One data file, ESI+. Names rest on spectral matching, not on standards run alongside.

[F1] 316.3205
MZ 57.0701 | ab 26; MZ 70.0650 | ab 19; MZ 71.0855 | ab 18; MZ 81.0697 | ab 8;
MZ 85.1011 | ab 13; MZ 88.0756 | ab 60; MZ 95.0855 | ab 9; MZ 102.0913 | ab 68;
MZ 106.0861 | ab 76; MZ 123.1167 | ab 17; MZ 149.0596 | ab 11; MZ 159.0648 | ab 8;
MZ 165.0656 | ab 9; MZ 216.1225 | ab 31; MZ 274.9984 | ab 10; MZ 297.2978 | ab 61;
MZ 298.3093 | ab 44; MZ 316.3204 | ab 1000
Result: Ion formula C19H42NO2+; adduct and structure open. Estimated probability 0.95. Elutes at 385 s.
Assigned peaks: 57.0701 = C4H9+; 71.0855 = C5H11+; 81.0697 = C6H9+; 85.1011 = C6H13+; 95.0855 = C7H11+; 123.1167 = C9H15+; 298.3093 = C19H40NO+ (loss of H2O); 316.3204 = C19H42NO2+ precursor

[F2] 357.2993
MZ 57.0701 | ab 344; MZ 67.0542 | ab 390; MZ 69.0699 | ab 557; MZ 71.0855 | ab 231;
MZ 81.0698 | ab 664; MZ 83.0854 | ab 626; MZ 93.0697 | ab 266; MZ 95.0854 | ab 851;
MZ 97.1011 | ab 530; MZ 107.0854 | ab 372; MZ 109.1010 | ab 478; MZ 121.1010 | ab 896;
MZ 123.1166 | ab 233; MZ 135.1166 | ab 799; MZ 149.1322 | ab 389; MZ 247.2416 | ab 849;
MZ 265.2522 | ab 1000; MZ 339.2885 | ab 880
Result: [M+H]+ of MG 18:1, C21H40O4; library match, given at the level the spectrum supports. Elutes at 384 s.
Assigned peaks: 57.0701 = C4H9+; 67.0542 = C5H7+; 69.0699 = C5H9+; 71.0855 = C5H11+; 81.0698 = C6H9+; 83.0854 = C6H11+; 93.0697 = C7H9+; 95.0854 = C7H11+; 97.1011 = C7H13+; 107.0854 = C8H11+; 109.1010 = C8H13+; 121.1010 = C9H13+; 123.1166 = C9H15+; 135.1166 = C10H15+; 149.1322 = C11H17+; 247.2416 = C18H31+; 265.2522 = C18H33O+ (loss of C3H8O3); 339.2885 = C21H39O3+ (loss of H2O)

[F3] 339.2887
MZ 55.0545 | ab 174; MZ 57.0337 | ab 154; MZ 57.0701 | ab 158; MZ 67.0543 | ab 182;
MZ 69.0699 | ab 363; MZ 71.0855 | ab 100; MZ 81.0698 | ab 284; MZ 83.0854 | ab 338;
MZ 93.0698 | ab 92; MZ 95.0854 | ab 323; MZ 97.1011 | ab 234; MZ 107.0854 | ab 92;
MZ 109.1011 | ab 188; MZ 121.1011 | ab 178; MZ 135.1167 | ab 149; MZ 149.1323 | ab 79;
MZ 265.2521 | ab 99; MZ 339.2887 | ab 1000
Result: Ion formula C21H39O3+; adduct and structure open. Estimated probability 1.00. Elutes at 384 s.
Assigned peaks: 55.0545 = C4H7+; 57.0337 = C3H5O+; 57.0701 = C4H9+; 67.0543 = C5H7+; 69.0699 = C5H9+; 71.0855 = C5H11+; 81.0698 = C6H9+; 83.0854 = C6H11+; 93.0698 = C7H9+; 95.0854 = C7H11+; 97.1011 = C7H13+; 107.0854 = C8H11+; 109.1011 = C8H13+; 121.1011 = C9H13+; 135.1167 = C10H15+; 149.1323 = C11H17+; 265.2521 = C18H33O+ (loss of C3H6O2); 339.2887 = C21H39O3+ precursor

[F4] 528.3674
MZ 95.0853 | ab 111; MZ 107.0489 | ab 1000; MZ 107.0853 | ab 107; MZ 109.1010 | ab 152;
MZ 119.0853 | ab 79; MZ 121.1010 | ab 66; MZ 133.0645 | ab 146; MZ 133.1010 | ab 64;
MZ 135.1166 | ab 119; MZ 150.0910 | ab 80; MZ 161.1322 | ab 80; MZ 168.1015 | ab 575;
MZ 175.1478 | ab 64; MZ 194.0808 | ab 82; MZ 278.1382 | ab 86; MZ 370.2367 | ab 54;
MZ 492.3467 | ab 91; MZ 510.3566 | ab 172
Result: Ion formula C32H50NO5+; adduct and structure open. Estimated probability 0.99. Elutes at 380 s.
Assigned peaks: 95.0853 = C7H11+; 107.0489 = C7H7O+; 107.0853 = C8H11+; 109.1010 = C8H13+; 119.0853 = C9H11+; 121.1010 = C9H13+; 133.0645 = C9H9O+; 133.1010 = C10H13+; 135.1166 = C10H15+; 150.0910 = C9H12NO+; 161.1322 = C12H17+; 168.1015 = C9H14NO2+; 175.1478 = C13H19+; 194.0808 = C10H12NO3+; 278.1382 = C15H20NO4+; 370.2367 = C23H32NO3+; 492.3467 = C32H46NO3+ (loss of 2 H2O); 510.3566 = C32H48NO4+ (loss of H2O)

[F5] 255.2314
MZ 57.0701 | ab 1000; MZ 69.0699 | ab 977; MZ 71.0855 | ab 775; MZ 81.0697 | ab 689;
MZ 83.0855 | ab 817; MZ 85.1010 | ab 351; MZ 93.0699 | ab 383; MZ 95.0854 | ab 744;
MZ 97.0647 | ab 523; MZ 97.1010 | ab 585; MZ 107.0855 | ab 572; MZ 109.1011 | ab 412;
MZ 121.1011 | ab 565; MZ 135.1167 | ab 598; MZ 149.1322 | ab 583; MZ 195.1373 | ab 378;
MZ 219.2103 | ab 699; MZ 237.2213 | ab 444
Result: Ion formula C16H31O2+; adduct and structure open. Likely class: Fatty Acyls. Estimated probability 1.00. Elutes at 382 s.
Assigned peaks: 57.0701 = C4H9+; 69.0699 = C5H9+; 71.0855 = C5H11+; 81.0697 = C6H9+; 83.0855 = C6H11+; 85.1010 = C6H13+; 93.0699 = C7H9+; 95.0854 = C7H11+; 97.0647 = C6H9O+; 97.1010 = C7H13+; 107.0855 = C8H11+; 109.1011 = C8H13+; 121.1011 = C9H13+; 135.1167 = C10H15+; 219.2103 = C16H27+ (loss of 2 H2O); 237.2213 = C16H29O+ (loss of H2O)

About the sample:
Mass spectrometer: Q Exactive
Study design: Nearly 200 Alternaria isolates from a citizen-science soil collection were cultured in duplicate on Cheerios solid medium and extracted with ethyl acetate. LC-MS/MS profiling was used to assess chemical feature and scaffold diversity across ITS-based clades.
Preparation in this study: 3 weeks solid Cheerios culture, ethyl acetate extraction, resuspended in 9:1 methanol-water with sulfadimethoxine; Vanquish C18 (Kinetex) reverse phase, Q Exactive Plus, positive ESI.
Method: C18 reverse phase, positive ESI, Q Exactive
Run type: medium control
Material: fungal culture extract
Time: 3 weeks
Extract: ethyl acetate
Project: Chemical and Genetic Fungal Diversity
